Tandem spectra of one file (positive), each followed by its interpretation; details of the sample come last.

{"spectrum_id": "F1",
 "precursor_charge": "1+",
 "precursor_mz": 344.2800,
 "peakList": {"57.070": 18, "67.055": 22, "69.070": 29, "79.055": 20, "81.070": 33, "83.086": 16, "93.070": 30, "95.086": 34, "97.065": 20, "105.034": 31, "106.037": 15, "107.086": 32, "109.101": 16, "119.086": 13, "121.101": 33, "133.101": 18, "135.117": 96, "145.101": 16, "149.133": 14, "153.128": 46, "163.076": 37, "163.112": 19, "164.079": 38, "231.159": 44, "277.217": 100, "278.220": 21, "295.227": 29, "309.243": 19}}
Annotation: C19H38NO4+; most likely C19H34O4 as [M+NH4]+. No structure assigned. (p = 0.99). Elutes at 6.1 min.
Fragment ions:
- 309.243: C19H33O3+
- 295.227: C18H31O3+
- 277.217: C18H29O2+
- 231.159: C12H23O4+
- 163.112: C11H15O+
- 163.076: C10H11O2+
- 153.128: C10H17O+
- 149.133: C11H17+
- 145.101: C11H13+
- 135.117: C10H15+
- 133.101: C10H13+
- 119.086: C9H11+
- 109.101: C8H13+
- 107.086: C8H11+
- 105.034: C7H5O+
- 97.065: C6H9O+
- 95.086: C7H11+
- 93.070: C7H9+
- 83.086: C6H11+
- 81.070: C6H9+
- 79.055: C6H7+
- 69.070: C5H9+
- 67.055: C5H7+
- 57.070: C4H9+

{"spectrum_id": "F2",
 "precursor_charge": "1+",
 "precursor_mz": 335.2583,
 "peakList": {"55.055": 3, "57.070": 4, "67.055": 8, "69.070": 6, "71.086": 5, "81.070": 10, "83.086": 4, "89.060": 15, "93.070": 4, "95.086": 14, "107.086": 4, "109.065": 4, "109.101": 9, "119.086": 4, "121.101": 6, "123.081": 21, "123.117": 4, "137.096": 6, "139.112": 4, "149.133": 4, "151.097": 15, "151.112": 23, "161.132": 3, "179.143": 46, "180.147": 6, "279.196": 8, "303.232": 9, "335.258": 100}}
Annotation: C21H35O3+; most likely C21H34O3 as [M+H]+. No structure assigned. (p = 0.75). Elutes at 6.1 min.
Fragment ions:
- 335.258: precursor
- 303.232: C20H31O2+
- 279.196: C17H27O3+
- 179.143: C12H19O+
- 161.132: C12H17+
- 151.112: C10H15O+
- 149.133: C11H17+
- 139.112: C9H15O+
- 137.096: C9H13O+
- 123.117: C9H15+
- 123.081: C8H11O+
- 119.086: C9H11+
- 109.101: C8H13+
- 109.065: C7H9O+
- 107.086: C8H11+
- 95.086: C7H11+
- 93.070: C7H9+
- 83.086: C6H11+
- 81.070: C6H9+
- 71.086: C5H11+
- 69.070: C5H9+
- 67.055: C5H7+
- 57.070: C4H9+
- 55.055: C4H7+

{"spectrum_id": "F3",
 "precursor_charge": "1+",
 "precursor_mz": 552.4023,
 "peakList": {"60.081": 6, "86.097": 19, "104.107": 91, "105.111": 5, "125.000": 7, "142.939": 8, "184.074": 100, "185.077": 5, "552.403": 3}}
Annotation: [M+H]+ of LPC 20:0, C28H58NO7P (rule-based lipid annotation). Elutes at 6.2 min.
Fragment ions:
- 552.403: precursor
- 184.074: C5H15NO4P+
- 125.000: C2H6O4P+
- 104.107: C5H14NO+
- 86.097: C5H12N+
- 60.081: C3H10N+

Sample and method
Sample origin: Mus musculus
Instrument: Q Exactive
Material: feces
Method: C18 positive mode DDA Q Exactive
Data set: Maternal Infant Mouse Antibiotics
Tags: antibiotics, milk
